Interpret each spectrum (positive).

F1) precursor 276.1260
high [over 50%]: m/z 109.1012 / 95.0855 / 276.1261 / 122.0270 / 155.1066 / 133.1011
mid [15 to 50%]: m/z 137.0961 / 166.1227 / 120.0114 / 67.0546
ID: Composition C12H22NO4S+; not identified further. Elutes at 186 s.
Peaks:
- 276.1261 precursor
- 166.1227 C10H16NO+ (loss of C2H6O3S)
- 155.1066 C9H15O2+ (loss of C3H7NO2S)
- 137.0961 C9H13O+ (loss of C3H9NO3S)
- 133.1011 C10H13+ (loss of C2H9NO4S)
- 122.0270 C3H8NO2S+ (loss of C9H14O2)
- 120.0114 C3H6NO2S+ (loss of C9H16O2)
- 109.1012 C8H13+ (loss of C4H9NO4S)
- 95.0855 C7H11+ (loss of C5H11NO4S)
- 67.0546 C5H7+

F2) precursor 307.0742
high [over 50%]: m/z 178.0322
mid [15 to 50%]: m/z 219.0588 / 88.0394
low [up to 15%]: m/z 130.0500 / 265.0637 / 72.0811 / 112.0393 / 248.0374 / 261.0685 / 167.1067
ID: Ion C14H15N2O4S+, likely [M+H]+ of C14H14N2O4S; structure open. Elutes at 171 s.
Peaks:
- 265.0637 C12H13N2O3S+ (loss of C2H2O)
- 261.0685 C13H13N2O2S+ (loss of CH2O2)
- 248.0374 C12H10NO3S+ (loss of C2H5NO)
- 219.0588 C11H11N2OS+ (loss of C3H4O3)
- 178.0322 C9H8NOS+ (loss of C5H7NO3)
- 130.0500 C5H8NO3+ (loss of C9H7NOS)
- 112.0393 C5H6NO2+ (loss of C9H9NO2S)
- 88.0394 C3H6NO2+
- 72.0811 C4H10N+

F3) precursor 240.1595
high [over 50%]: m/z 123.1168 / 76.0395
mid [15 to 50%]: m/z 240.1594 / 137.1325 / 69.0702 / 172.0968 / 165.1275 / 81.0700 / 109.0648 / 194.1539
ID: Ion C13H22NO3+, likely [M+H]+ of C13H21NO3; structure open. Elutes at 167 s.
Peaks:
- 240.1594 precursor
- 194.1539 C12H20NO+ (loss of CH2O2)
- 172.0968 C8H14NO3+ (loss of C5H8)
- 165.1275 C11H17O+ (loss of C2H5NO2)
- 137.1325 C10H17+ (loss of C3H5NO3)
- 123.1168 C9H15+ (loss of C4H7NO3)
- 109.0648 C7H9O+ (loss of C6H13NO2)
- 81.0700 C6H9+ (loss of C7H13NO3)
- 76.0395 C2H6NO2+ (loss of C11H16O)
- 69.0702 C5H9+ (loss of C8H13NO3)
Candidates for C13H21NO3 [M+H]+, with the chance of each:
- CC(C)=CCCC(C)=CCC(=O)NCC(=O)O (in silico) 0.10
- C=C(C)C(CC=C(C)C)CC(=O)NCC(=O)O (in silico) 0.04
- not listed 0.86

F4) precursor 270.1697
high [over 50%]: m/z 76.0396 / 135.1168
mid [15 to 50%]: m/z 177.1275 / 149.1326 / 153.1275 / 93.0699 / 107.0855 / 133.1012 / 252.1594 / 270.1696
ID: Ion C14H24NO4+, likely [M+H]+ of C14H23NO4; structure open. Elutes at 177 s.
Peaks:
- 270.1696 precursor
- 252.1594 C14H22NO3+ (loss of H2O)
- 177.1275 C12H17O+ (loss of C2H7NO3)
- 153.1275 C10H17O+ (loss of C4H7NO3)
- 149.1326 C11H17+ (loss of C3H7NO4)
- 135.1168 C10H15+ (loss of C4H9NO4)
- 133.1012 C10H13+ (loss of C4H11NO4)
- 107.0855 C8H11+ (loss of C6H13NO4)
- 93.0699 C7H9+ (loss of C7H15NO4)
- 76.0396 C2H6NO2+ (loss of C12H18O2)
Candidates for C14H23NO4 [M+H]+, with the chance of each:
- CCCCCC1C(=O)CCC1CC(=O)NCC(=O)O (in silico) 0.12
- not listed 0.88

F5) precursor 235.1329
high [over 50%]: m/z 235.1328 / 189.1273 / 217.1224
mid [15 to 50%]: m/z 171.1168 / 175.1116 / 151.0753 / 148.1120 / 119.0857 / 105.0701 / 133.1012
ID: Composition C14H19O3+; not identified further. Elutes at 165 s.
Peaks:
- 235.1328 precursor
- 217.1224 C14H17O2+ (loss of H2O)
- 189.1273 C13H17O+ (loss of CH2O2)
- 175.1116 C12H15O+ (loss of C2H4O2)
- 171.1168 C13H15+ (loss of CH2O2 + H2O)
- 151.0753 C9H11O2+ (loss of C5H8O)
- 133.1012 C10H13+ (loss of C4H6O3)
- 119.0857 C9H11+ (loss of C5H8O3)
- 105.0701 C8H9+ (loss of C6H10O3)

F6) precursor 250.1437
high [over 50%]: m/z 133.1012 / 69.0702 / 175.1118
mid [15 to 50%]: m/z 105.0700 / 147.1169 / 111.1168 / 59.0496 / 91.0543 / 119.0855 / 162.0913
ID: Composition C14H20NO3+; not identified further. Elutes at 179 s.
Peaks:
- 175.1118 C12H15O+ (loss of C2H5NO2)
- 162.0913 C10H12NO+ (loss of C4H8O2)
- 147.1169 C11H15+ (loss of C3H5NO3)
- 133.1012 C10H13+ (loss of C4H7NO3)
- 119.0855 C9H11+ (loss of C5H9NO3)
- 111.1168 C8H15+ (loss of C6H5NO3)
- 105.0700 C8H9+ (loss of C6H11NO3)
- 91.0543 C7H7+ (loss of C7H13NO3)
- 69.0702 C5H9+ (loss of C9H11NO3)
- 59.0496 C3H7O+ (loss of C11H13NO2)

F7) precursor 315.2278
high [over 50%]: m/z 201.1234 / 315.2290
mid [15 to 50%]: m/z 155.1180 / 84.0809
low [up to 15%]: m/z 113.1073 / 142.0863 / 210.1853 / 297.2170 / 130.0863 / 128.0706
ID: Ion C16H31N2O4+, likely [M+H]+ of C16H30N2O4; structure open. Elutes at 166 s.
Peaks:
- 315.2290 precursor
- 297.2170 C16H29N2O3+ (loss of H2O)
- 210.1853 C13H24NO+ (loss of C3H7NO3)
- 201.1234 C9H17N2O3+ (loss of C7H14O)
- 155.1180 C8H15N2O+ (loss of C8H16O3)
- 142.0863 C7H12NO2+ (loss of C9H19NO2)
- 130.0863 C6H12NO2+ (loss of C10H19NO2)
- 128.0706 C6H10NO2+ (loss of C10H21NO2)
- 113.1073 C6H13N2+
- 84.0809 C5H10N+
Candidates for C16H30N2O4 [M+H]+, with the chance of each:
- CCCCCC(=O)CCNCCCCC(NC(C)=O)C(=O)O (in silico) 0.15
- not listed 0.85

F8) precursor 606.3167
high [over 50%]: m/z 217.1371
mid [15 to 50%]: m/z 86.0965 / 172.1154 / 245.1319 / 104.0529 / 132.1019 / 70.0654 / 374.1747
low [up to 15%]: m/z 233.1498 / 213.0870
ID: Ion C26H48N5O9S+, likely [M+H]+ of C26H47N5O9S; structure open. Elutes at 181 s.
Peaks:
- 374.1747 C16H28N3O5S+
- 233.1498 C10H21N2O4+
- 217.1371 C10H21N2OS+
- 213.0870 C9H13N2O4+
- 172.1154 C9H18NS+
- 132.1019 C6H14NO2+
- 104.0529 C4H10NS+
- 86.0965 C5H12N+
- 70.0654 C4H8N+

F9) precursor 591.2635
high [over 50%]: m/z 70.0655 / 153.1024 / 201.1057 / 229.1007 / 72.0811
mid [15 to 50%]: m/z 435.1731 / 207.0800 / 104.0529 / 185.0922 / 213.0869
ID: Ion C24H43N6O7S2+, likely [M+H]+ of C24H42N6O7S2; structure open. Class: Polypeptides. Elutes at 167 s.
Peaks:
- 435.1731 C17H31N4O5S2+ (loss of C7H12N2O2)
- 213.0869 C9H13N2O4+
- 201.1057 C9H17N2OS+
- 185.0922 C8H13N2O3+
- 153.1024 C8H13N2O+
- 104.0529 C4H10NS+
- 72.0811 C4H10N+
- 70.0655 C4H8N+
Candidates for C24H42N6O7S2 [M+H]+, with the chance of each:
- CSCCC(NC(=O)C(CCSC)NC(=O)C1CCCN1C(=O)C(NC(=O)CN)C(C)C)C(=O)NCC(=O)O (in silico) 0.18
- not listed 0.82

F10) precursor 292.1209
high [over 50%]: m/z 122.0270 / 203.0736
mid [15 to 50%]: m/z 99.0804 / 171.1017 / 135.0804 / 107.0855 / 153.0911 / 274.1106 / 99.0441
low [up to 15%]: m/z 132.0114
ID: Ion C12H22NO5S+, likely [M+H]+ of C12H21NO5S; structure open. Elutes at 175 s.
Peaks:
- 274.1106 C12H20NO4S+ (loss of H2O)
- 203.0736 C9H15O3S+ (loss of C3H7NO2)
- 171.1017 C9H15O3+ (loss of C3H7NO2S)
- 153.0911 C9H13O2+ (loss of C3H9NO3S)
- 135.0804 C9H11O+ (loss of C3H11NO4S)
- 132.0114 C4H6NO2S+ (loss of C8H16O3)
- 122.0270 C3H8NO2S+ (loss of C9H14O3)
- 107.0855 C8H11+ (loss of C4H11NO5S)
- 99.0804 C6H11O+ (loss of C6H11NO4S)
- 99.0441 C5H7O2+ (loss of C7H15NO3S)

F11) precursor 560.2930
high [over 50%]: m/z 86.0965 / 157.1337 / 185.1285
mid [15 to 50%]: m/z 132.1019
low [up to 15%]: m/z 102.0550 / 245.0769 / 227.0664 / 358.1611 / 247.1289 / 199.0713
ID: Ion C24H42N5O10+, likely [M+H]+ of C24H41N5O10; structure open. Elutes at 167 s.
Peaks:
- 358.1611 C15H24N3O7+
- 247.1289 C10H19N2O5+
- 245.0769 C9H13N2O6+
- 227.0664 C9H11N2O5+
- 199.0713 C8H11N2O4+
- 185.1285 C9H17N2O2+
- 157.1337 C8H17N2O+
- 132.1019 C6H14NO2+
- 102.0550 C4H8NO2+
- 86.0965 C5H12N+

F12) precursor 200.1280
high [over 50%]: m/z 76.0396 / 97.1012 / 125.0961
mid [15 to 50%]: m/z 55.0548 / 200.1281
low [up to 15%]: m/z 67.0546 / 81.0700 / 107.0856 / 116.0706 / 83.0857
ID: Composition C10H18NO3+; not identified further. Elutes at 180 s.
Peaks:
- 200.1281 precursor
- 125.0961 C8H13O+ (loss of C2H5NO2)
- 116.0706 C5H10NO2+ (loss of C5H8O)
- 107.0856 C8H11+ (loss of C2H7NO3)
- 97.1012 C7H13+ (loss of C3H5NO3)
- 83.0857 C6H11+ (loss of C4H7NO3)
- 81.0700 C6H9+ (loss of C4H9NO3)
- 76.0396 C2H6NO2+ (loss of C8H12O)
- 67.0546 C5H7+ (loss of C5H11NO3)
- 55.0548 C4H7+ (loss of C6H11NO3)

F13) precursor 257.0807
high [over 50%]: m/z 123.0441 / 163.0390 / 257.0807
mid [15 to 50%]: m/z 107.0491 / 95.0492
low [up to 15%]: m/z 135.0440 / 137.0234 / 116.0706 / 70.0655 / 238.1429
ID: Formula C15H12O4, ion [M+H]+. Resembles Dihydrodaidzein (O=C1c2ccc(O)cc2OCC1c1ccc(O)cc1) but not peak for peak; possibly an isomer. Elutes at 163 s.
Peaks:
- 257.0807 precursor
- 163.0390 C9H7O3+ (loss of C6H6O)
- 137.0234 C7H5O3+ (loss of C8H8O)
- 135.0440 C8H7O2+ (loss of C7H6O2)
- 123.0441 C7H7O2+ (loss of C8H6O2)
- 107.0491 C7H7O+ (loss of C8H6O3)
- 95.0492 C6H7O+ (loss of C9H6O3)

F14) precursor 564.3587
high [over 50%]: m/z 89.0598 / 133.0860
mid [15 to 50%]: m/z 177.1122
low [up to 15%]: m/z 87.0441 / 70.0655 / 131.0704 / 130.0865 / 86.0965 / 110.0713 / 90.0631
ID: Composition C24H54NO13+; not identified further. Elutes at 177 s.
Peaks:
- 177.1122 C8H17O4+
- 133.0860 C6H13O3+
- 131.0704 C6H11O3+
- 89.0598 C4H9O2+
- 87.0441 C4H7O2+

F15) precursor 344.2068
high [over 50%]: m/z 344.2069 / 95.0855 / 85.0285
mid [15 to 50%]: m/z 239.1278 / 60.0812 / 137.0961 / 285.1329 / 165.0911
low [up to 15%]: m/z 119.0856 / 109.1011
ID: Lipid: CAR 10:2;O2 (C17H29NO6, [M+H]+). Elutes at 177 s.
Peaks:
- 344.2069 precursor
- 285.1329 C14H21O6+ (loss of C3H9N)
- 239.1278 C13H19O4+ (loss of C4H11NO2)
- 165.0911 C10H13O2+ (loss of C7H17NO4)
- 137.0961 C9H13O+
- 119.0856 C9H11+
- 109.1011 C8H13+
- 95.0855 C7H11+
- 85.0285 C4H5O2+
- 60.0812 C3H10N+

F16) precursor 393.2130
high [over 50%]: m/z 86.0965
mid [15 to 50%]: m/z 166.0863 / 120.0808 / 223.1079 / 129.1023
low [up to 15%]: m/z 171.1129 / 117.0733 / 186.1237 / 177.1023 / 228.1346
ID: Ion C19H29N4O5+, likely [M+H]+ of C19H28N4O5; structure open. Elutes at 161 s.
Peaks:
- 228.1346 C10H18N3O3+ (loss of C9H11NO2)
- 223.1079 C11H15N2O3+ (loss of C8H14N2O2)
- 186.1237 C8H16N3O2+
- 177.1023 C10H13N2O+
- 171.1129 C8H15N2O2+
- 166.0863 C9H12NO2+
- 129.1023 C6H13N2O+
- 120.0808 C8H10N+
- 86.0965 C5H12N+
Candidates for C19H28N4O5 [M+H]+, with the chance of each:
- CCC(C)C(N)C(=O)NCC(=O)NCC(=O)NC(Cc1ccccc1)C(=O)O (in silico) 0.14
- CC(C)CC(N)C(=O)NCC(=O)NCC(=O)NC(Cc1ccccc1)C(=O)O (in silico) 0.06
- not listed 0.80

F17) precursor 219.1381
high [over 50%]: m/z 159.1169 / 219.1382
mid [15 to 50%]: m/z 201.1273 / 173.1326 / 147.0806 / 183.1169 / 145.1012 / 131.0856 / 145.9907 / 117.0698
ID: Composition C14H19O2+; not identified further. Elutes at 176 s.
Peaks:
- 219.1382 precursor
- 201.1273 C14H17O+ (loss of H2O)
- 183.1169 C14H15+ (loss of 2 H2O)
- 173.1326 C13H17+ (loss of CH2O2)
- 159.1169 C12H15+ (loss of C2H4O2)
- 147.0806 C10H11O+ (loss of C4H8O)
- 145.1012 C11H13+ (loss of C3H6O2)
- 131.0856 C10H11+ (loss of C4H8O2)
- 117.0698 C9H9+ (loss of C5H10O2)

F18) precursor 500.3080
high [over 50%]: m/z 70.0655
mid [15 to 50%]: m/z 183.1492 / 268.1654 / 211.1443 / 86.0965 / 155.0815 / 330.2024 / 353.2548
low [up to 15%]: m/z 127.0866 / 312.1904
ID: Ion C23H42N5O7+, likely [M+H]+ of C23H41N5O7; structure open. Class: Polypeptides. Elutes at 164 s.
Peaks:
- 330.2024 C15H28N3O5+ (loss of C8H14N2O2)
- 268.1654 C13H22N3O3+
- 211.1443 C11H19N2O2+
- 183.1492 C10H19N2O+
- 155.0815 C7H11N2O2+
- 127.0866 C6H11N2O+
- 86.0965 C5H12N+
- 70.0655 C4H8N+

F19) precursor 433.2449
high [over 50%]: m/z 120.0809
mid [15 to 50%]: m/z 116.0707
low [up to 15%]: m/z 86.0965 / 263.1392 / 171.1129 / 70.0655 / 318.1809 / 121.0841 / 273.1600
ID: Ion C22H33N4O5+, likely [M+H]+ of C22H32N4O5; structure open. Elutes at 185 s.
Peaks:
- 318.1809 C17H24N3O3+ (loss of C5H9NO2)
- 273.1600 C16H21N2O2+ (loss of C6H12N2O3)
- 263.1392 C14H19N2O3+ (loss of C8H14N2O2)
- 171.1129 C8H15N2O2+
- 120.0809 C8H10N+
- 116.0707 C5H10NO2+
- 86.0965 C5H12N+
- 70.0655 C4H8N+
Candidates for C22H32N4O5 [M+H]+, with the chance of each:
- CC(C)CC(NC(=O)CN)C(=O)NC(Cc1ccccc1)C(=O)N1CCCC1C(=O)O (in silico) 0.09
- CCC(C)C(NC(=O)CN)C(=O)NC(Cc1ccccc1)C(=O)N1CCCC1C(=O)O (in silico) 0.05
- not listed 0.86

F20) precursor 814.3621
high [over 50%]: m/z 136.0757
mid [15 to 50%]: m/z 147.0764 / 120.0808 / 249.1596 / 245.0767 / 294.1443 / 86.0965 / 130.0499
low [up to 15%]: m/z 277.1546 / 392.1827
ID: Ion C38H52N7O13+, likely [M+H]+ of C38H51N7O13; structure open. Elutes at 174 s.
Peaks:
- 294.1443 C14H20N3O4+
- 277.1546 C15H21N2O3+
- 249.1596 C14H21N2O2+
- 245.0767 C9H13N2O6+
- 147.0764 C5H11N2O3+
- 136.0757 C8H10NO+
- 130.0499 C5H8NO3+
- 120.0808 C8H10N+
- 86.0965 C5H12N+

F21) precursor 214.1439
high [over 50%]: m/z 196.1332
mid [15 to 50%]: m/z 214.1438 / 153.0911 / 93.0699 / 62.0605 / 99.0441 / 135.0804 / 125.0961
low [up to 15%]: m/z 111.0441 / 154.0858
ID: Composition C11H20NO3+; not identified further. Elutes at 168 s.
Peaks:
- 214.1438 precursor
- 196.1332 C11H18NO2+ (loss of H2O)
- 154.0858 C8H12NO2+ (loss of C3H8O)
- 153.0911 C9H13O2+ (loss of C2H7NO)
- 135.0804 C9H11O+ (loss of C2H9NO2)
- 125.0961 C8H13O+ (loss of C3H7NO2)
- 111.0441 C6H7O2+ (loss of C5H13NO)
- 99.0441 C5H7O2+ (loss of C6H13NO)
- 93.0699 C7H9+ (loss of C4H11NO3)
- 62.0605 C2H8NO+ (loss of C9H12O2)

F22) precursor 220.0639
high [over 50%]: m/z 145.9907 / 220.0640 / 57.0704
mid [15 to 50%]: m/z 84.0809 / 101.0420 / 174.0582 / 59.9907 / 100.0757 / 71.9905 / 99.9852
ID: Ion C8H14NO4S+, likely [M+H]+ of C8H13NO4S; structure open. Elutes at 170 s.
Peaks:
- 220.0640 precursor
- 174.0582 C7H12NO2S+ (loss of CH2O2)
- 145.9907 C4H4NO3S+ (loss of C4H10O)
- 101.0420 C5H9S+ (loss of C3H5NO4)
- 100.0757 C5H10NO+ (loss of C3H4O3S)
- 99.9852 C3H2NOS+ (loss of C5H12O3)
- 84.0809 C5H10N+ (loss of C3H4O4S)
- 71.9905 C2H2NS+ (loss of C6H12O4)
- 59.9907 CH2NS+ (loss of C7H12O4)
- 57.0704 C4H9+ (loss of C4H5NO4S)

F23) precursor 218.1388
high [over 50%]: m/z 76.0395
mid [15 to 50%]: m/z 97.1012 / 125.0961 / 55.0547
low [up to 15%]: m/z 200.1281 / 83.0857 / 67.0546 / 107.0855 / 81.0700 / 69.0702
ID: Composition C10H20NO4+; not identified further. Class: Carboxylic acids and derivatives. Elutes at 181 s.
Peaks:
- 200.1281 C10H18NO3+ (loss of H2O)
- 125.0961 C8H13O+ (loss of C2H7NO3)
- 107.0855 C8H11+ (loss of C2H9NO4)
- 97.1012 C7H13+ (loss of C3H7NO4)
- 83.0857 C6H11+ (loss of C4H9NO4)
- 81.0700 C6H9+ (loss of C4H11NO4)
- 76.0395 C2H6NO2+ (loss of C8H14O2)
- 69.0702 C5H9+ (loss of C5H11NO4)
- 67.0546 C5H7+ (loss of C5H13NO4)
- 55.0547 C4H7+ (loss of C6H13NO4)

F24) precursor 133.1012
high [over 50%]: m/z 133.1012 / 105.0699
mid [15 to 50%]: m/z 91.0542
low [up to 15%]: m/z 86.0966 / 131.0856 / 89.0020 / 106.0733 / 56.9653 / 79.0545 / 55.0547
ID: Composition C10H13+; not identified further. Elutes at 176 s.
Peaks:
- 133.1012 precursor
- 105.0699 C8H9+ (loss of C2H4)
- 91.0542 C7H7+ (loss of C3H6)
- 79.0545 C6H7+ (loss of C4H6)
- 55.0547 C4H7+ (loss of C6H6)

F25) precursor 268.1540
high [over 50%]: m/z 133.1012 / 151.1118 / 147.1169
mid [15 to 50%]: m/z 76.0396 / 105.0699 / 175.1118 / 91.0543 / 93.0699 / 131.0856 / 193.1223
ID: Ion C14H22NO4+, likely [M+H]+ of C14H21NO4; structure open. Elutes at 182 s.
Peaks:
- 193.1223 C12H17O2+ (loss of C2H5NO2)
- 175.1118 C12H15O+ (loss of C2H7NO3)
- 151.1118 C10H15O+ (loss of C4H7NO3)
- 147.1169 C11H15+ (loss of C3H7NO4)
- 133.1012 C10H13+ (loss of C4H9NO4)
- 131.0856 C10H11+ (loss of C4H11NO4)
- 105.0699 C8H9+ (loss of C6H13NO4)
- 93.0699 C7H9+ (loss of C7H13NO4)
- 91.0543 C7H7+ (loss of C7H15NO4)
- 76.0396 C2H6NO2+ (loss of C12H16O2)
Candidates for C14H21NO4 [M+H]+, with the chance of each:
- CCC=CCC1C(=O)CCC1CC(=O)NCC(=O)O (in silico) 0.20
- not listed 0.80

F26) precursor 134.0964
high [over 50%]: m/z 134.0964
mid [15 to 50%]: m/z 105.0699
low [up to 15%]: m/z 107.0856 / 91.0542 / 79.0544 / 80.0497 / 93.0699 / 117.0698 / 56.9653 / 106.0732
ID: Composition C9H12N+; not identified further. Elutes at 180 s.
Peaks:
- 134.0964 precursor
- 117.0698 C9H9+ (loss of NH3)
- 107.0856 C8H11+ (loss of HCN)
- 105.0699 C8H9+ (loss of CH3N)
- 93.0699 C7H9+ (loss of C2H3N)
- 91.0542 C7H7+ (loss of C2H5N)
- 80.0497 C5H6N+ (loss of C4H6)
- 79.0544 C6H7+ (loss of C3H5N)
Candidates, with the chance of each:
- Tetrahydroisoquinoline, c1ccc2c(c1)CCNC2 as [M+H]+ 0.25
- 4-Hydroxyamphetamine, CC(N)Cc1ccc(O)cc1 as [M+H-H2O]+ 0.07
- not listed 0.68

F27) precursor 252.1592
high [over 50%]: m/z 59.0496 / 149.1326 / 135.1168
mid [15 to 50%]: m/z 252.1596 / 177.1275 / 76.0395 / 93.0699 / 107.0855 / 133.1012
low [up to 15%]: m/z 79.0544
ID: Composition C14H22NO3+; not identified further. Elutes at 177 s.
Peaks:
- 252.1596 precursor
- 177.1275 C12H17O+ (loss of C2H5NO2)
- 149.1326 C11H17+ (loss of C3H5NO3)
- 135.1168 C10H15+ (loss of C4H7NO3)
- 133.1012 C10H13+ (loss of C4H9NO3)
- 107.0855 C8H11+ (loss of C6H11NO3)
- 93.0699 C7H9+ (loss of C7H13NO3)
- 79.0544 C6H7+ (loss of C8H15NO3)
- 76.0395 C2H6NO2+ (loss of C12H16O)
- 59.0496 C3H7O+ (loss of C11H15NO2)

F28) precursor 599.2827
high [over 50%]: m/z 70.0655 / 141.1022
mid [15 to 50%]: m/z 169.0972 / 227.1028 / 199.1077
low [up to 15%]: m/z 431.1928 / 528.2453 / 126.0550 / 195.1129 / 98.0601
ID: Ion C29H39N6O8+, likely [M+H]+ of C29H38N6O8; structure open. Elutes at 166 s.
Peaks:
- 528.2453 C26H34N5O7+ (loss of C3H5NO)
- 431.1928 C21H27N4O6+ (loss of C8H12N2O2)
- 227.1028 C10H15N2O4+
- 199.1077 C9H15N2O3+
- 195.1129 C10H15N2O2+
- 169.0972 C8H13N2O2+
- 141.1022 C7H13N2O+
- 126.0550 C6H8NO2+
- 98.0601 C5H8NO+
- 70.0655 C4H8N+
Candidates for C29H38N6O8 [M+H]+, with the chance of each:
- CC(N)C(=O)N1CCCC1C(=O)N1CCCC1C(=O)NC(CCC(=O)O)C(=O)NC(Cc1c[nH]c2ccccc12)C(=O)O (in silico) 0.22
- not listed 0.78

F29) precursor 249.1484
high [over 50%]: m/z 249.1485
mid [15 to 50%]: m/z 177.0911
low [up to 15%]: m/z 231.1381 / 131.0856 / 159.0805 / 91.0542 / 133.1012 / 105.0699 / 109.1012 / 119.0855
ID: Ion C15H21O3+, likely [M+H]+ of C15H20O3; structure open. Elutes at 187 s.
Peaks:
- 249.1485 precursor
- 231.1381 C15H19O2+ (loss of H2O)
- 177.0911 C11H13O2+ (loss of C4H8O)
- 159.0805 C11H11O+ (loss of C4H10O2)
- 133.1012 C10H13+ (loss of C5H8O3)
- 131.0856 C10H11+ (loss of C5H10O3)
- 119.0855 C9H11+ (loss of C6H10O3)
- 109.1012 C8H13+ (loss of C7H8O3)
- 105.0699 C8H9+ (loss of C7H12O3)
- 91.0542 C7H7+ (loss of C8H14O3)

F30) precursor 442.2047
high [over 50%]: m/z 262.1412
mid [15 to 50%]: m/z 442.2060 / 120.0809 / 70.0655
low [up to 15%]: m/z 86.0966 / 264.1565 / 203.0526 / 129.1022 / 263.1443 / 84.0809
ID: Ion C19H33NNaO9+, likely [M+Na]+ of C19H33NO9; structure open. Elutes at 169 s.
Peaks:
- 442.2060 precursor
- 264.1565 C13H23NNaO3+ (loss of C6H10O6)
- 262.1412 C13H21NNaO3+ (loss of C6H12O6)
- 203.0526 C6H12NaO6+
- 120.0809 C8H10N+
- 86.0966 C5H12N+
- 84.0809 C5H10N+
- 70.0655 C4H8N+

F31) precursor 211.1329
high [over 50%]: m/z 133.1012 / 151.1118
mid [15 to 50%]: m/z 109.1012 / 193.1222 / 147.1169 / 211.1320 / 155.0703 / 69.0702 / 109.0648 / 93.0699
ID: Jasmonic acid, C12H18O3, [M+H]+, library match (level 2). SMILES CCC=CCC1C(=O)CCC1CC(=O)O. Elutes at 163 s.
Peaks:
- 211.1320 precursor
- 193.1222 C12H17O2+ (loss of H2O)
- 155.0703 C8H11O3+ (piece *CC1C(=O)CCC1CC(=O)O)
- 151.1118 C10H15O+ (piece *C1CCC(=O)C1CC=CCC)
- 147.1169 C11H15+ (loss of CH2O2 + H2O)
- 133.1012 C10H13+ (loss of C2H6O3)
- 109.1012 C8H13+ (loss of C4H6O3)
- 109.0648 C7H9O+ (loss of C5H10O2)
- 93.0699 C7H9+ (loss of C5H10O3)
- 69.0702 C5H9+ (piece *CC=CCC)

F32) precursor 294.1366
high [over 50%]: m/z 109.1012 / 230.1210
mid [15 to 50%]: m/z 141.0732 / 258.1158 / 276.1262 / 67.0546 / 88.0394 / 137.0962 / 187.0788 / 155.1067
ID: Ion C12H24NO5S+, likely [M+H]+ of C12H23NO5S; structure open. Elutes at 171 s.
Peaks:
- 276.1262 C12H22NO4S+ (loss of H2O)
- 258.1158 C12H20NO3S+ (loss of 2 H2O)
- 230.1210 C11H20NO2S+ (loss of CH2O2 + H2O)
- 187.0788 C9H15O2S+ (loss of C3H9NO3)
- 155.1067 C9H15O2+ (loss of C3H9NO3S)
- 141.0732 C8H13S+ (loss of C4H11NO5)
- 137.0962 C9H13O+ (loss of C3H11NO4S)
- 109.1012 C8H13+ (loss of C4H11NO5S)
- 88.0394 C3H6NO2+
- 67.0546 C5H7+

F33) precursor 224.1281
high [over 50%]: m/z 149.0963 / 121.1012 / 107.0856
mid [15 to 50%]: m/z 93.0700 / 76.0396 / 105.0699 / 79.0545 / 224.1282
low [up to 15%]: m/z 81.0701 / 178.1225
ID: Composition C12H18NO3+; not identified further. Elutes at 171 s.
Peaks:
- 224.1282 precursor
- 178.1225 C11H16NO+ (loss of CH2O2)
- 149.0963 C10H13O+ (loss of C2H5NO2)
- 121.1012 C9H13+ (loss of C3H5NO3)
- 107.0856 C8H11+ (loss of C4H7NO3)
- 105.0699 C8H9+ (loss of C4H9NO3)
- 93.0700 C7H9+ (loss of C5H9NO3)
- 81.0701 C6H9+ (loss of C6H9NO3)
- 79.0545 C6H7+ (loss of C6H11NO3)
- 76.0396 C2H6NO2+ (loss of C10H12O)

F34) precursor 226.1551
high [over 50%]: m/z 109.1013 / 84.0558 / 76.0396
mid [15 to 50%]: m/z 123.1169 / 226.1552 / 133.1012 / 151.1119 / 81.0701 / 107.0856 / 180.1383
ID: Best ion formula, uncertain: C11H20N3O2+. Elutes at 169 s.
Peaks:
- 226.1552 precursor
- 151.1119 C10H15O+ (loss of CH5N3O)
- 133.1012 C10H13+ (loss of CH7N3O2)
- 123.1169 C9H15+ (loss of C2H5N3O2)
- 109.1013 C8H13+ (loss of C3H7N3O2)
- 107.0856 C8H11+ (loss of C3H9N3O2)
- 84.0558 C3H6N3+ (loss of C8H14O2)
- 81.0701 C6H9+ (loss of C5H11N3O2)
- 76.0396 C2H6NO2+ (loss of C9H14N2)

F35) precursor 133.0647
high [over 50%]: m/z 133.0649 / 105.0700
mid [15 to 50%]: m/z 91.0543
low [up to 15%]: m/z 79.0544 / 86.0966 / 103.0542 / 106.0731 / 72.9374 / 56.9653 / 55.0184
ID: Composition C9H9O+; not identified further. Elutes at 171 s.
Peaks:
- 133.0649 precursor
- 105.0700 C8H9+ (loss of CO)
- 103.0542 C8H7+ (loss of CH2O)
- 91.0543 C7H7+ (loss of C2H2O)
- 79.0544 C6H7+ (loss of C3H2O)

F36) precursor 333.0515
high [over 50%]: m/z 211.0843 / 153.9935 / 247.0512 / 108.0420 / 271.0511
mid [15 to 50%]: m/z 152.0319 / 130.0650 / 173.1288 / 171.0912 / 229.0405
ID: Ion C13H14N2NaO5S+, likely [M+Na]+ of C13H14N2O5S; structure open. Elutes at 167 s.
Peaks:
- 271.0511 C12H12N2NaO2S+ (loss of CH2O3)
- 247.0512 C10H12N2NaO2S+ (loss of C3H2O3)
- 229.0405 C10H10N2NaOS+ (loss of C3H4O4)
- 211.0843 C11H12N2NaO+ (loss of C2H2O4S)
- 171.0912 C11H11N2+ (loss of C2H3NaO5S)
- 153.9935 C4H5NNaO2S+ (loss of C9H9NO3)
- 152.0319 C5H7NNaO3+ (loss of C8H7NO2S)
- 130.0650 C9H8N+
- 108.0420 C4H7NNaO+

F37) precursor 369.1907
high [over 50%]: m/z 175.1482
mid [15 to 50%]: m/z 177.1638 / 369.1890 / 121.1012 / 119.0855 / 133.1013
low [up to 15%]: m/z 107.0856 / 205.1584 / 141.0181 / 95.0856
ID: Composition C19H29O7+; not identified further. Elutes at 187 s.
Peaks:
- 369.1890 precursor
- 205.1584 C14H21O+ (loss of C5H8O6)
- 177.1638 C13H21+ (loss of C6H8O7)
- 175.1482 C13H19+ (loss of C6H10O7)
- 141.0181 C6H5O4+
- 133.1013 C10H13+
- 121.1012 C9H13+
- 119.0855 C9H11+
- 107.0856 C8H11+
- 95.0856 C7H11+

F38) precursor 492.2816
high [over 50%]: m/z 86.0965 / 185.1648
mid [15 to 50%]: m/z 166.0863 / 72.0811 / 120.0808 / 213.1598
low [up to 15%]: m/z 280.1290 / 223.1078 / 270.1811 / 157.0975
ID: Ion C24H38N5O6+, likely [M+H]+ of C24H37N5O6; structure open. Elutes at 173 s.
Peaks:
- 280.1290 C13H18N3O4+
- 270.1811 C13H24N3O3+
- 223.1078 C11H15N2O3+
- 213.1598 C11H21N2O2+
- 185.1648 C10H21N2O+
- 166.0863 C9H12NO2+
- 157.0975 C7H13N2O2+
- 120.0808 C8H10N+
- 86.0965 C5H12N+
- 72.0811 C4H10N+
Candidates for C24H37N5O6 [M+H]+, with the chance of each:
- CCC(C)C(N)C(=O)NC(C(=O)NCC(=O)NCC(=O)NC(Cc1ccccc1)C(=O)O)C(C)C (in silico) 0.20
- CC(C)CC(N)C(=O)NC(C(=O)NCC(=O)NCC(=O)NC(Cc1ccccc1)C(=O)O)C(C)C (in silico) 0.03
- not listed 0.77

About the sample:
Organism: Mus musculus
MS platform: Q Exactive
Study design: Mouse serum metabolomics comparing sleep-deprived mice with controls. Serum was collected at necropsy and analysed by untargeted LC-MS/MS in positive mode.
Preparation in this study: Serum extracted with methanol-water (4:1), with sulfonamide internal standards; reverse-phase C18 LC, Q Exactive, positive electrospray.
Material: serum
Method: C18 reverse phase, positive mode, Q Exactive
Treatment: sleep deprivation
Extract: methanol-water (4:1)
Strain: C57BL/6N
Project: ONR Primary - plasma
Repository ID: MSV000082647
